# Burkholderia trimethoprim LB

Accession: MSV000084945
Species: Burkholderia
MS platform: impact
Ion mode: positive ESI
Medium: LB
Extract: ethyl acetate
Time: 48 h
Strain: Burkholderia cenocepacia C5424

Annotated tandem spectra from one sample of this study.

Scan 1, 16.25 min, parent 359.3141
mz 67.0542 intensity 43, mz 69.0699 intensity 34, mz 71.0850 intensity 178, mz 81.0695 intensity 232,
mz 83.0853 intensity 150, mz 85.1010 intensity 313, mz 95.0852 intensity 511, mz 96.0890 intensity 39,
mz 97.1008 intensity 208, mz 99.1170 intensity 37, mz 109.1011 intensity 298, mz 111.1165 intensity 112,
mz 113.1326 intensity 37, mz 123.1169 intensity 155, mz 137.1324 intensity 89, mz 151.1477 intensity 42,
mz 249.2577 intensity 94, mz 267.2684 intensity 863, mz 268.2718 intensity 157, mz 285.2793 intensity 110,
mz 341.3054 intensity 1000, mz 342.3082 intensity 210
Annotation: C21H42O4, [M+H]+: MG 18:0 or an isomer (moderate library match). Branching and the place of the chain on the backbone are not determined. Class: monoacylglycerol.
Peak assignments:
  67.0542: C5H7+
  69.0699: C5H9+
  71.0850: C5H11+
  81.0695: C6H9+
  83.0853: C6H11+
  85.1010: C6H13+
  95.0852: C7H11+
  97.1008: C7H13+
  99.1170: C7H15+
  109.1011: C8H13+
  111.1165: C8H15+
  123.1169: C9H15+
  137.1324: C10H17+
  151.1477: C11H19+
  249.2577: C18H33+
  267.2684: C18H35O+
  285.2793: C18H37O2+
  341.3054: C21H41O3+

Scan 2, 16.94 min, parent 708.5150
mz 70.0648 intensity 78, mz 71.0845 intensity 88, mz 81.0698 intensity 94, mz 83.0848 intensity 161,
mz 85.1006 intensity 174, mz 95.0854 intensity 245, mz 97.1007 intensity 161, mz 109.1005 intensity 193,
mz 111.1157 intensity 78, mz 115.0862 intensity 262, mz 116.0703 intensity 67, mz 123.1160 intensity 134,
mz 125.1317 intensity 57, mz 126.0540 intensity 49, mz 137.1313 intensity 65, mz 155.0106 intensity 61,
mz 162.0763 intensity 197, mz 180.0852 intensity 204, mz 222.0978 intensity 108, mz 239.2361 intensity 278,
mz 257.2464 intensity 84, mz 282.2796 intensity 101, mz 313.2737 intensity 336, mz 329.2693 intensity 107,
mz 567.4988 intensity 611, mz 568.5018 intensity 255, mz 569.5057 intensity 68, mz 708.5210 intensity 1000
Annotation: Lipid PE 32:0;O (C37H74NO9P, [M+H]+); chains and positions are not fixed. Confidence 0.93.
Peak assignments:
  70.0648: C4H8N+
  71.0845: C5H11+
  81.0698: C6H9+
  83.0848: C6H11+
  85.1006: C6H13+
  95.0854: C7H11+
  97.1007: C7H13+
  109.1005: C8H13+
  111.1157: C8H15+
  116.0703: C5H10NO2+
  123.1160: C9H15+
  125.1317: C9H17+
  126.0540: C6H8NO2+
  137.1313: C10H17+
  155.0106: C3H8O5P+
  162.0763: C6H12NO4+
  180.0852: C6H14NO5+
  222.0978: C8H16NO6+
  239.2361: C16H31O+
  257.2464: C16H33O2+
  282.2796: C18H36NO+
  313.2737: C19H37O3+
  329.2693: C19H37O4+
  567.4988: C35H67O5+
  708.5210: precursor

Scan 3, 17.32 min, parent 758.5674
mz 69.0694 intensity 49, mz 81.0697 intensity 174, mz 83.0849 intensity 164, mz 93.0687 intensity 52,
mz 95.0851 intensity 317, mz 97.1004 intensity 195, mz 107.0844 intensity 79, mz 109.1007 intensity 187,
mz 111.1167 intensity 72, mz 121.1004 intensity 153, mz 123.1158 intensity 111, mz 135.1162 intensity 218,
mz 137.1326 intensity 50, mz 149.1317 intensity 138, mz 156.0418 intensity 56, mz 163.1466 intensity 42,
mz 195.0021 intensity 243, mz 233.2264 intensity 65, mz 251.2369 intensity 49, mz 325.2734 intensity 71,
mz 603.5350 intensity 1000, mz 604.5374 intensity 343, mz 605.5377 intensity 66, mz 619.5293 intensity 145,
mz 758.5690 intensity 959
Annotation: Tentative composition C42H81NO8P+.
Peak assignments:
  69.0694: C5H9+
  81.0697: C6H9+
  83.0849: C6H11+
  93.0687: C7H9+
  95.0851: C7H11+
  97.1004: C7H13+
  107.0844: C8H11+
  109.1007: C8H13+
  111.1167: C8H15+
  121.1004: C9H13+
  123.1158: C9H15+
  135.1162: C10H15+
  137.1326: C10H17+
  149.1317: C11H17+
  156.0418: C3H11NO4P+
  163.1466: C12H19+
  233.2264: C17H29+
  251.2369: C17H31O+
  325.2734: C20H37O3+
  603.5350: C39H71O4+
  619.5293: C39H71O5+
  758.5690: precursor

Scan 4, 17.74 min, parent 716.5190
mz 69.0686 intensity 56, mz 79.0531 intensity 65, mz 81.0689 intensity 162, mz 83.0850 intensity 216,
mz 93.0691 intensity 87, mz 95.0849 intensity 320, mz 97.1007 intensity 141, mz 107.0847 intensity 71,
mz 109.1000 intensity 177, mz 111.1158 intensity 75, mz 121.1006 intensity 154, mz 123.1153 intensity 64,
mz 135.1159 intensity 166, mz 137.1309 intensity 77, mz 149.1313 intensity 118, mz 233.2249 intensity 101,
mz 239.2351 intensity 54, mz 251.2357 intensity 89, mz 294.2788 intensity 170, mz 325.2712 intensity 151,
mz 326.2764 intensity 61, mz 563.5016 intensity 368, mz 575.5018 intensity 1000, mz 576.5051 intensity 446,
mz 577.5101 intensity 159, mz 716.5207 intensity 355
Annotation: Fragments are those of a phosphatidylethanolamine. Mass fits PE 34:2, C39H74NO8P, as [M+H]+. Sum composition; the individual chains are not resolved.
Peak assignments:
  69.0686: C5H9+
  79.0531: C6H7+
  81.0689: C6H9+
  83.0850: C6H11+
  93.0691: C7H9+
  95.0849: C7H11+
  97.1007: C7H13+
  107.0847: C8H11+
  109.1000: C8H13+
  111.1158: C8H15+
  121.1006: C9H13+
  123.1153: C9H15+
  135.1159: C10H15+
  137.1309: C10H17+
  149.1313: C11H17+
  233.2249: C17H29+
  239.2351: C16H31O+
  251.2357: C17H31O+
  294.2788: C19H36NO+
  325.2712: C20H37O3+
  563.5016: C36H67O4+
  575.5018: C37H67O4+
  716.5207: precursor

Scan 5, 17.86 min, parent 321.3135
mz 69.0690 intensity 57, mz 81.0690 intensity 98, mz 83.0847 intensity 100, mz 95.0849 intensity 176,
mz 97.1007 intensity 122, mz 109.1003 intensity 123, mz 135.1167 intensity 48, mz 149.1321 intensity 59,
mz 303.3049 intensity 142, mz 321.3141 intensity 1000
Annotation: The ion is C22H41O+. Confidence 0.99.
Peak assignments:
  69.0690: C5H9+
  81.0690: C6H9+
  83.0847: C6H11+
  95.0849: C7H11+
  97.1007: C7H13+
  109.1003: C8H13+
  135.1167: C10H15+
  149.1321: C11H17+
  303.3049: C22H39+
  321.3141: precursor

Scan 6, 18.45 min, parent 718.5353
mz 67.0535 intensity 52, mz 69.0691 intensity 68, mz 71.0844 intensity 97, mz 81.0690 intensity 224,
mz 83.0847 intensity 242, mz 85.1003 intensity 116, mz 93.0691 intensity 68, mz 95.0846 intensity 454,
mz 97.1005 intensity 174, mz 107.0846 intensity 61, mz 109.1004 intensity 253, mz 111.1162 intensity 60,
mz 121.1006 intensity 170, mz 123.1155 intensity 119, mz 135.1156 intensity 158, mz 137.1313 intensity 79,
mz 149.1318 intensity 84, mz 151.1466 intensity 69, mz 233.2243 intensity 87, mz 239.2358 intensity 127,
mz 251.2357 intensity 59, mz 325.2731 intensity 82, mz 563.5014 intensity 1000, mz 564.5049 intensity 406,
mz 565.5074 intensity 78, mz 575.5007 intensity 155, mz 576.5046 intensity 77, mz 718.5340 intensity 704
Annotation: The ion is C39H77NO8P+. Likely class: Glycerophospholipids. Confidence 0.99.
Peak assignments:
  67.0535: C5H7+
  69.0691: C5H9+
  71.0844: C5H11+
  81.0690: C6H9+
  83.0847: C6H11+
  85.1003: C6H13+
  93.0691: C7H9+
  95.0846: C7H11+
  97.1005: C7H13+
  107.0846: C8H11+
  109.1004: C8H13+
  111.1162: C8H15+
  121.1006: C9H13+
  123.1155: C9H15+
  135.1156: C10H15+
  137.1313: C10H17+
  149.1318: C11H17+
  151.1466: C11H19+
  233.2243: C17H29+
  239.2358: C16H31O+
  251.2357: C17H31O+
  325.2731: C20H37O3+
  563.5014: C36H67O4+
  575.5007: C37H67O4+
  718.5340: precursor

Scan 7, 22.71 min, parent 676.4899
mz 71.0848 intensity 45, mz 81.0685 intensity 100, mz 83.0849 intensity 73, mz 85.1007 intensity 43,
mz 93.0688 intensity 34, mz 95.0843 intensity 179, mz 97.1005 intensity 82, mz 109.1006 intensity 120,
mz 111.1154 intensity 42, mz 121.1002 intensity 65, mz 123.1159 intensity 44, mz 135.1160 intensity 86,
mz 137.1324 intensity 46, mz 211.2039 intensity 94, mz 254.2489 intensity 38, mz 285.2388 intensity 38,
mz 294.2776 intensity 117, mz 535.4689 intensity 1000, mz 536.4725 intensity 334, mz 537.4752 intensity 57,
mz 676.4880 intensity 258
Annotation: [M+H]+ of PE 31:1, C36H70NO8P (rule-based lipid annotation).
Peak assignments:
  71.0848: C5H11+
  81.0685: C6H9+
  83.0849: C6H11+
  85.1007: C6H13+
  95.0843: C7H11+
  97.1005: C7H13+
  109.1006: C8H13+
  111.1154: C8H15+
  121.1002: C9H13+
  123.1159: C9H15+
  135.1160: C10H15+
  137.1324: C10H17+
  211.2039: C14H27O+
  294.2776: C19H36NO+
  535.4689: C34H63O4+
  676.4880: precursor
